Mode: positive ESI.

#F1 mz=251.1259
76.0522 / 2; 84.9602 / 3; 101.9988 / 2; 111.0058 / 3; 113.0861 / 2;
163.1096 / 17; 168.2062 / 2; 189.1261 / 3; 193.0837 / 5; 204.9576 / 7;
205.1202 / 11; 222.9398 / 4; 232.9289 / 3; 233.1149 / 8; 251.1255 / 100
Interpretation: Likely formula C12H20O4 ([M+Na]+, ion C12H20NaO4+). Retention 4.4 min.
Assigned peaks: 251.1255 precursor; 233.1149 C12H18NaO3+ (loss of H2O); 205.1202 C11H18NaO2+ (loss of CH2O2); 193.0837 C9H14NaO3+ (loss of C3H6O); 189.1261 C11H18NaO+ (loss of CH2O3); 163.1096 C9H16NaO+ (loss of C3H4O3); 111.0058 C3H4NaO3+

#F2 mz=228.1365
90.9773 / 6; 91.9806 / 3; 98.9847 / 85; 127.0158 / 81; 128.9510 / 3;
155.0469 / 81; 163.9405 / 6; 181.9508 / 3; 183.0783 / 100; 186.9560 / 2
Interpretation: Likely formula C8H19O4P ([M+NH4]+, ion C8H23NO4P+). Retention 4.4 min.
Assigned peaks: 183.0783 C6H16O4P+ (loss of C2H7N); 155.0469 C4H12O4P+ (loss of C4H11N); 127.0158 C2H8O4P+; 98.9847 H4O4P+
Possible structures for C8H19O4P [M+NH4]+ (probability): butyl diethyl phosphate, CCCCOP(=O)(OCC)OCC, p=40%; diethyl 2-methylpropyl phosphate, CCOP(=O)(OCC)OCC(C)C, p=3%; other, p=57%

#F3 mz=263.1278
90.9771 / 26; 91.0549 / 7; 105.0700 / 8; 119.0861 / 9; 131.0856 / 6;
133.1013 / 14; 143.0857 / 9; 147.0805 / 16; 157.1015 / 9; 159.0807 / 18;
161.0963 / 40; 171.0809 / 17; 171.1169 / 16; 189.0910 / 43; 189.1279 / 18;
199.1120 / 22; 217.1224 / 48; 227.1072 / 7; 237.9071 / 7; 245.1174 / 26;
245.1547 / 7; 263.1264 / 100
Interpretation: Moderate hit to 9-(hydroxymethyl)-3,6-dimethyl-3,3a,4,5,9a,9b-hexahydroazuleno[4,5-b]furan-2,7-dione, CC1=C2C(=O)C=C(CO)C2C2OC(=O)C(C)C2CC1; C15H18O4 as [M+H]+. The formula is firmer than the structure. Retention 4.5 min.
Assigned peaks: 263.1264 precursor; 245.1174 C15H17O3+ (loss of H2O); 227.1072 C15H15O2+ (loss of 2 H2O); 217.1224 C14H17O2+ (loss of CH2O2); 199.1120 C14H15O+ (loss of CH2O2 + H2O); 189.1279 C13H17O+ (loss of C2H2O3); 189.0910 C12H13O2+ (loss of C3H6O2); 171.1169 C13H15+ (loss of C2H4O4); 171.0809 C12H11O+ (loss of C3H8O3); 161.0963 C11H13O+; 159.0807 C11H11O+; 157.1015 C12H13+; 147.0805 C10H11O+; 143.0857 C11H11+; 133.1013 C10H13+; 131.0856 C10H11+; 119.0861 C9H11+; 105.0700 C8H9+

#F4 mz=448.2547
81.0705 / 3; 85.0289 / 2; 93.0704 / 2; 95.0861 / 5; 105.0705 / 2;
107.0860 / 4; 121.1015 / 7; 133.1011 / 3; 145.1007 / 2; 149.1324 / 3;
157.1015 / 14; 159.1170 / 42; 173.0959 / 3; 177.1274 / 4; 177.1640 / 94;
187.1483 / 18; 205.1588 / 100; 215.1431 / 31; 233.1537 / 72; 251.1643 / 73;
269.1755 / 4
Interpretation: Likely formula C21H34O9 ([M+NH4]+, ion C21H38NO9+). Likely class: Prenol lipids. Retention 4.6 min.
Assigned peaks: 251.1643 C15H23O3+; 233.1537 C15H21O2+; 215.1431 C15H19O+; 205.1588 C14H21O+; 187.1483 C14H19+; 177.1640 C13H21+; 177.1274 C12H17O+; 159.1170 C12H15+; 157.1015 C12H13+; 121.1015 C9H13+; 107.0860 C8H11+; 95.0861 C7H11+

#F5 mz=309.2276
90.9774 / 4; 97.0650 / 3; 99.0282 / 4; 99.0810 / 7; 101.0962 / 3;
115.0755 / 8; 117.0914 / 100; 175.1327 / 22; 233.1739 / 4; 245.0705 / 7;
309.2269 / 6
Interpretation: Ion formula C15H33O6+; adduct and structure open. Likely class: Organooxygen compounds. Retention 4.7 min.
Assigned peaks: 309.2269 precursor; 175.1327 C9H19O3+; 117.0914 C6H13O2+; 115.0755 C6H11O2+; 99.0810 C6H11O+

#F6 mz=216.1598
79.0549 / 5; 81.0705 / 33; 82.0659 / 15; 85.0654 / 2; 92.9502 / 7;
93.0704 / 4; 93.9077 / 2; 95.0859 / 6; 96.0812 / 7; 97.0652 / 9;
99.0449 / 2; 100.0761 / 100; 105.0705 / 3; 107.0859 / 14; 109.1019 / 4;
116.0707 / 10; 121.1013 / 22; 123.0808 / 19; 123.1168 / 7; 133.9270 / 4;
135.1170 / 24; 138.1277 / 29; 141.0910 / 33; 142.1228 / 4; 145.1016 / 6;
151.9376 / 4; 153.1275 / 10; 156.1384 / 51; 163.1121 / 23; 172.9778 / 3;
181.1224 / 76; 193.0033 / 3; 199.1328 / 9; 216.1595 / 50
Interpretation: Ion formula C11H22NO3+; adduct and structure open. Retention 4.7 min.
Assigned peaks: 216.1595 precursor; 199.1328 C11H19O3+ (loss of NH3); 181.1224 C11H17O2+ (loss of H2O + NH3); 163.1121 C11H15O+ (loss of 2 H2O + NH3); 156.1384 C9H18NO+ (loss of C2H4O2); 153.1275 C10H17O+ (loss of CH5NO2); 145.1016 C11H13+ (loss of H9NO3); 141.0910 C8H13O2+ (loss of C3H9NO); 138.1277 C9H16N+ (loss of C2H6O3); 135.1170 C10H15+ (loss of CH7NO3); 123.1168 C9H15+ (loss of C2H7NO3); 123.0808 C8H11O+ (loss of C3H11NO2); 121.1013 C9H13+ (loss of C2H9NO3); 116.0707 C5H10NO2+; 109.1019 C8H13+; 107.0859 C8H11+; 100.0761 C5H10NO+; 97.0652 C6H9O+; 96.0812 C6H10N+; 95.0859 C7H11+; 93.0704 C7H9+; 82.0659 C5H8N+; 81.0705 C6H9+; 79.0549 C6H7+

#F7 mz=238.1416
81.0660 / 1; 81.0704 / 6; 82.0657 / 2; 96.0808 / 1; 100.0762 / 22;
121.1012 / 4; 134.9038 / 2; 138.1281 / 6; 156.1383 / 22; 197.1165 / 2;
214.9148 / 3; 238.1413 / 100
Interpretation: Ion formula C11H21NNaO3+; adduct and structure open. Another ion of the same compound would help confirm this. Retention 4.7 min.
Assigned peaks: 238.1413 precursor; 156.1383 C9H18NO+ (loss of C2H3NaO2); 138.1281 C9H16N+; 121.1012 C9H13+; 100.0762 C5H10NO+; 96.0808 C6H10N+; 82.0657 C5H8N+; 81.0704 C6H9+

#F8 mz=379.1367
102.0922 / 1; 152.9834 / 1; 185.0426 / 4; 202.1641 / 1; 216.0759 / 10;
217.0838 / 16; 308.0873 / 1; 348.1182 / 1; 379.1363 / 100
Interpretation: Likely formula C17H24O8 ([M+Na]+, ion C17H24NaO8+). Likely class: Organooxygen compounds. Retention 4.8 min.
Assigned peaks: 379.1363 precursor; 217.0838 C11H14NaO3+; 216.0759 C11H13NaO3+•; 185.0426 C6H10NaO5+
Possible structures for C17H24O8 [M+Na]+ (probability): Acantrifoside E, CC=Cc1cc(OC)c(OC2OC(CO)C(O)C(O)C2O)c(OC)c1, p=44%; other, p=56%

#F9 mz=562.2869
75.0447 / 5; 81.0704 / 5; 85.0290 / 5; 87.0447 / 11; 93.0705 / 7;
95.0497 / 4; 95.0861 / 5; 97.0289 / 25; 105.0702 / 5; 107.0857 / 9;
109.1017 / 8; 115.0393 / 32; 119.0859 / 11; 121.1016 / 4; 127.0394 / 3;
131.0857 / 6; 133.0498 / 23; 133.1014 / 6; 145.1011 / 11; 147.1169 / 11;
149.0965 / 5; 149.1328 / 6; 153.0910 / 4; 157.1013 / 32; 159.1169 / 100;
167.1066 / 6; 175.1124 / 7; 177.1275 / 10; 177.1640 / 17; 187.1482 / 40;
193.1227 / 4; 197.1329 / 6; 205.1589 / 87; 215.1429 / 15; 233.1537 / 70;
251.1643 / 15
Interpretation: Likely formula C26H40O12 ([M+NH4]+, ion C26H44NO12+). Retention 4.8 min.
Assigned peaks: 251.1643 C15H23O3+; 233.1537 C15H21O2+; 215.1429 C15H19O+; 205.1589 C14H21O+; 197.1329 C15H17+; 193.1227 C12H17O2+; 187.1482 C14H19+; 177.1640 C13H21+; 177.1275 C12H17O+; 175.1124 C12H15O+; 167.1066 C10H15O2+; 159.1169 C12H15+; 157.1013 C12H13+; 149.1328 C11H17+; 149.0965 C10H13O+; 147.1169 C11H15+; 145.1011 C11H13+; 133.1014 C10H13+; 133.0498 C5H9O4+; 131.0857 C10H11+; 121.1016 C9H13+; 119.0859 C9H11+; 115.0393 C5H7O3+; 109.1017 C8H13+; 107.0857 C8H11+; 105.0702 C8H9+; 97.0289 C5H5O2+; 95.0861 C7H11+; 95.0497 C6H7O+; 93.0705 C7H9+; 87.0447 C4H7O2+; 85.0290 C4H5O2+; 81.0704 C6H9+; 75.0447 C3H7O2+
Possible structures for C26H40O12 [M+NH4]+ (probability): CC1=CCCC(COC2OC(COC3OCC(O)(CO)C3O)C(O)C(O)C2O)=CC2OC(=O)C(C)C2CC1, p=40%; other, p=60%

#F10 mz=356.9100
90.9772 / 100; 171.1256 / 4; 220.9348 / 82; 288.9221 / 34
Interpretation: No annotation. Retention 5.0 min.

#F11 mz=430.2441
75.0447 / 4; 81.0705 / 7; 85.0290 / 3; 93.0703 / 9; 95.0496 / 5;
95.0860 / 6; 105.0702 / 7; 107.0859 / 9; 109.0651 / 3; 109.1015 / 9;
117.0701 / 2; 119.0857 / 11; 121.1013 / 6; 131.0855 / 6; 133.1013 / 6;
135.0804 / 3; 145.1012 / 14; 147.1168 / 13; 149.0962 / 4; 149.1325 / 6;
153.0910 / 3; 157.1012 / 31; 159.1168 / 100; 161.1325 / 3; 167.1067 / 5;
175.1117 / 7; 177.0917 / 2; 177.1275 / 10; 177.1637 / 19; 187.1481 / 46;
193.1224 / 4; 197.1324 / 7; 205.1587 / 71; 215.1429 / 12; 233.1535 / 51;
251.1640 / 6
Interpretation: [M+NH4]+ of sonchuside A (C21H32O8); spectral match. CC1=CCC(OC2OC(CO)C(O)C(O)C2O)C(C)=CC2OC(=O)C(C)C2CC1 A positional isomer or stereoisomer could give the same spectrum. (Lipids and lipid-like molecules > Prenol lipids). Retention 5.0 min.
Assigned peaks: 251.1640 C15H23O3+; 233.1535 C15H21O2+; 215.1429 C15H19O+; 205.1587 C14H21O+; 187.1481 C14H19+; 177.1637 C13H21+; 177.1275 C12H17O+; 177.0917 C11H13O2+; 175.1117 C12H15O+; 167.1067 C10H15O2+; 159.1168 C12H15+; 157.1012 C12H13+; 149.1325 C11H17+; 149.0962 C10H13O+; 147.1168 C11H15+; 145.1012 C11H13+; 135.0804 C9H11O+; 133.1013 C10H13+; 131.0855 C10H11+; 121.1013 C9H13+; 119.0857 C9H11+; 117.0701 C9H9+; 109.1015 C8H13+; 109.0651 C7H9O+; 107.0859 C8H11+; 105.0702 C8H9+; 95.0496 C6H7O+; 93.0703 C7H9+; 81.0705 C6H9+; 75.0447 C3H7O2+

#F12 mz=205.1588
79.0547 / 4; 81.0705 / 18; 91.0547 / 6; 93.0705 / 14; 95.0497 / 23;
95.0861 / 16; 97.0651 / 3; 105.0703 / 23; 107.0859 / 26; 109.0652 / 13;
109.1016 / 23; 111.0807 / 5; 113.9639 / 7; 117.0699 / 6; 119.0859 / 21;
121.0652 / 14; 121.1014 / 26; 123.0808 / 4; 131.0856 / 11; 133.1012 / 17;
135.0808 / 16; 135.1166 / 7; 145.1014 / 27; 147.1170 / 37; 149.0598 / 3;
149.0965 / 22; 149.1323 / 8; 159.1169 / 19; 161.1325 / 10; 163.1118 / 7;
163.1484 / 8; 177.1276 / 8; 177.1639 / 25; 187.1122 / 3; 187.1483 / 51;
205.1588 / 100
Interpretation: Level 3: related to the [M+H-H2O]+ ion of 1-methyl-4-(6-methylhept-5-en-2-yl)-2,3-dioxabicyclo[2.2.2]oct-5-ene, CC(C)=CCCC(C)C12C=CC(C)(CC1)OO2, with -CH2 (-14.0157 Da). Ion formula C14H21O+. Treat the relationship as a lead only. May be an in-source fragment of F11. Retention 5.0 min.
Assigned peaks: 205.1588 precursor; 187.1483 C14H19+ (loss of H2O); 177.1639 C13H21+ (loss of CO); 177.1276 C12H17O+ (loss of C2H4); 163.1484 C12H19+ (loss of C2H2O); 163.1118 C11H15O+ (loss of C3H6); 161.1325 C12H17+ (loss of C2H4O); 159.1169 C12H15+ (loss of C2H6O); 149.1323 C11H17+ (loss of C3H4O); 149.0965 C10H13O+ (loss of C4H8); 147.1170 C11H15+ (loss of C3H6O); 145.1014 C11H13+ (loss of C3H8O); 135.1166 C10H15+ (loss of C4H6O); 135.0808 C9H11O+ (loss of C5H10); 133.1012 C10H13+ (loss of C4H8O); 131.0856 C10H11+ (loss of C4H10O); 123.0808 C8H11O+ (loss of C6H10); 121.1014 C9H13+ (loss of C5H8O); 121.0652 C8H9O+ (loss of C6H12); 119.0859 C9H11+ (loss of C5H10O); 117.0699 C9H9+ (loss of C5H12O); 111.0807 C7H11O+ (loss of C7H10); 109.1016 C8H13+ (loss of C6H8O); 109.0652 C7H9O+ (loss of C7H12); 107.0859 C8H11+ (loss of C6H10O); 105.0703 C8H9+; 97.0651 C6H9O+; 95.0861 C7H11+; 95.0497 C6H7O+; 93.0705 C7H9+; 91.0547 C7H7+; 81.0705 C6H9+; 79.0547 C6H7+

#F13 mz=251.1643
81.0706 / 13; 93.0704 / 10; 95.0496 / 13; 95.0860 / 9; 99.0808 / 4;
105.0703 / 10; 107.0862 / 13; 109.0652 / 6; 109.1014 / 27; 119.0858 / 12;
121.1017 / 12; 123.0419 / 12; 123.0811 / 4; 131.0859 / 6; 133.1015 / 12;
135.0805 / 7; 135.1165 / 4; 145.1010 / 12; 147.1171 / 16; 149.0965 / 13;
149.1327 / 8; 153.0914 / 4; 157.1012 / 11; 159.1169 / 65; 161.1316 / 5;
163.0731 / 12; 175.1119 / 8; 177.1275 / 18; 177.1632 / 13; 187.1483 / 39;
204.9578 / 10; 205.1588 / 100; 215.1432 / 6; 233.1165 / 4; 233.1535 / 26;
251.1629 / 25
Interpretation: Likely formula C15H22O3 ([M+H]+, ion C15H23O3+). Likely class: Prenol lipids. Retention 5.0 min.
Assigned peaks: 251.1629 precursor; 233.1535 C15H21O2+ (loss of H2O); 215.1432 C15H19O+ (loss of 2 H2O); 205.1588 C14H21O+ (loss of CH2O2); 187.1483 C14H19+ (loss of CH2O2 + H2O); 177.1632 C13H21+ (loss of C2H2O3); 177.1275 C12H17O+ (loss of C3H6O2); 175.1119 C12H15O+ (loss of C3H8O2); 159.1169 C12H15+ (loss of C3H8O3); 157.1012 C12H13+ (loss of C3H10O3); 149.1327 C11H17+; 149.0965 C10H13O+; 147.1171 C11H15+; 145.1010 C11H13+; 135.1165 C10H15+; 135.0805 C9H11O+; 133.1015 C10H13+; 131.0859 C10H11+; 123.0811 C8H11O+; 121.1017 C9H13+; 119.0858 C9H11+; 109.1014 C8H13+; 109.0652 C7H9O+; 107.0862 C8H11+; 105.0703 C8H9+; 95.0860 C7H11+; 95.0496 C6H7O+; 93.0704 C7H9+; 81.0706 C6H9+

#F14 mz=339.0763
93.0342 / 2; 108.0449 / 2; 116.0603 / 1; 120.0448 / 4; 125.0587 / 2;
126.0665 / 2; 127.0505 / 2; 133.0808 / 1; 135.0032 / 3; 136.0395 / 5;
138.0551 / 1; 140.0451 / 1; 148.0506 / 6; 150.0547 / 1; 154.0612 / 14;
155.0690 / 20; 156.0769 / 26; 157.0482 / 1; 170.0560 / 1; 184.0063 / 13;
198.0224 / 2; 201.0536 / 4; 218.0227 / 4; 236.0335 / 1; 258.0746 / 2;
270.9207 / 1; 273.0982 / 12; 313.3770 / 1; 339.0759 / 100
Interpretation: Likely formula C13H14N4O5S ([M+H]+, ion C13H15N4O5S+). Likely class: Benzene and substituted derivatives. Retention 5.0 min.
Assigned peaks: 339.0759 precursor; 273.0982 C13H13N4O3+ (loss of H2O2S); 198.0224 C8H8NO3S+; 184.0063 C7H6NO3S+; 170.0560 C6H8N3O3+; 156.0769 C6H10N3O2+; 155.0690 C6H9N3O2+•; 154.0612 C6H8N3O2+; 148.0506 C7H6N3O+; 138.0551 C7H8NO2+; 136.0395 C7H6NO2+; 135.0032 C2H3N2O5+; 127.0505 C5H7N2O2+; 126.0665 C5H8N3O+; 120.0448 C7H6NO+; 108.0449 C6H6NO+; 93.0342 C6H5O+
Possible structures for C13H14N4O5S [M+H]+ (probability): COc1cc(NS(=O)(=O)c2ccc(NC=O)cc2)nc(OC)n1, p=49%; COc1cc(OC)nc(NS(=O)(=O)c2ccc(NC=O)cc2)n1 (in silico), p=6%; other, p=45%

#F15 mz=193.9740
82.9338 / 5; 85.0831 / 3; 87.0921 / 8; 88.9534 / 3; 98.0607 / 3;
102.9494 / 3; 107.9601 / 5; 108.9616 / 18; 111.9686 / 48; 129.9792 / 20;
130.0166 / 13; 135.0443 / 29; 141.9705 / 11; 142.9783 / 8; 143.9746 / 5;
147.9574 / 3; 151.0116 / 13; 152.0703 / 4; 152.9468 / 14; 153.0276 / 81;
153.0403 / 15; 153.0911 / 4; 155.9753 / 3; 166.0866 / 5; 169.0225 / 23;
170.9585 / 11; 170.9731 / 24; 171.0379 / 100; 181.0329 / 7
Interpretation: No annotation. Retention 5.3 min.

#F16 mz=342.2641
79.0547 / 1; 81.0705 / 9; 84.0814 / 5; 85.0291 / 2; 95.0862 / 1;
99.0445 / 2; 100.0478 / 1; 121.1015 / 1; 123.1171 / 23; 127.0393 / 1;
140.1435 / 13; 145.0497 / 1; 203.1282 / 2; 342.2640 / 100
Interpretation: Ion formula C19H36NO4+; adduct and structure open. Likely class: Fatty Acyls. Retention 5.3 min.
Assigned peaks: 342.2640 precursor; 203.1282 C10H19O4+; 145.0497 C6H9O4+; 140.1435 C9H18N+; 127.0393 C6H7O3+; 123.1171 C9H15+; 99.0445 C5H7O2+; 95.0862 C7H11+; 85.0291 C4H5O2+; 84.0814 C5H10N+; 81.0705 C6H9+

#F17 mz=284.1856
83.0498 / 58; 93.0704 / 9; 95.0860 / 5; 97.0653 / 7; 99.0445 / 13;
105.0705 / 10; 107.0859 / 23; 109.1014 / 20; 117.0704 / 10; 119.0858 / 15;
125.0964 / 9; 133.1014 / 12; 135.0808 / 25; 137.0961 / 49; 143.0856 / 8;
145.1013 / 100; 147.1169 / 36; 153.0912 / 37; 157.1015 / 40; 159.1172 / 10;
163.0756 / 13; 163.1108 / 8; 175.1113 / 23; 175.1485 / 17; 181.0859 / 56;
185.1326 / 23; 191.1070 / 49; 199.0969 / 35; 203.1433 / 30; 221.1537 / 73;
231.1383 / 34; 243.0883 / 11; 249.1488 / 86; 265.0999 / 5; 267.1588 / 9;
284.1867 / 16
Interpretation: Ion formula C15H26NO4+; adduct and structure open. Retention 5.4 min.
Assigned peaks: 284.1867 precursor; 267.1588 C15H23O4+ (loss of NH3); 249.1488 C15H21O3+ (loss of H2O + NH3); 231.1383 C15H19O2+ (loss of 2 H2O + NH3); 221.1537 C14H21O2+ (loss of CH5NO2); 203.1433 C14H19O+ (loss of CH7NO3); 199.0969 C10H15O4+ (loss of C5H11N); 191.1070 C12H15O2+ (loss of C3H11NO2); 185.1326 C14H17+ (loss of CH9NO4); 181.0859 C10H13O3+; 175.1485 C13H19+; 175.1113 C12H15O+; 159.1172 C12H15+; 157.1015 C12H13+; 153.0912 C9H13O2+; 147.1169 C11H15+; 145.1013 C11H13+; 143.0856 C11H11+; 137.0961 C9H13O+; 135.0808 C9H11O+; 133.1014 C10H13+; 125.0964 C8H13O+; 119.0858 C9H11+; 117.0704 C9H9+; 109.1014 C8H13+; 107.0859 C8H11+; 105.0705 C8H9+; 99.0445 C5H7O2+; 97.0653 C6H9O+; 95.0860 C7H11+; 93.0704 C7H9+; 83.0498 C5H7O+

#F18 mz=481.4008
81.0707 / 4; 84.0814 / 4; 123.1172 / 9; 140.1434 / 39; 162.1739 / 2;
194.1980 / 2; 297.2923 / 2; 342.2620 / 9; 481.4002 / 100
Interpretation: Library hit: Bis(2,2,6,6-tetramethyl-4-piperidyl)sebacate; C28H52N2O4; [M+H]+; CC1(C)CC(OC(=O)CCCCCCCCC(=O)OC2CC(C)(C)NC(C)(C)C2)CC(C)(C)N1. Retention 5.4 min.
Assigned peaks: 481.4002 precursor; 140.1434 C9H18N+ from *C1CC(C)(C)NC(C)(C)C1; 123.1172 C9H15+; 84.0814 C5H10N+ tetrahydropyridinium (piperidine type); 81.0707 C6H9+

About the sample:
Species: Mus musculus
MS platform: Q Exactive
Preparation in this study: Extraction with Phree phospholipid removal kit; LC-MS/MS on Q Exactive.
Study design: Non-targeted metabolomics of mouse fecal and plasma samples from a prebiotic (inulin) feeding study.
Treatment: inulin prebiotic
Extract: Phree phospholipid removal kit
Title: Plasma and Fecal Samples
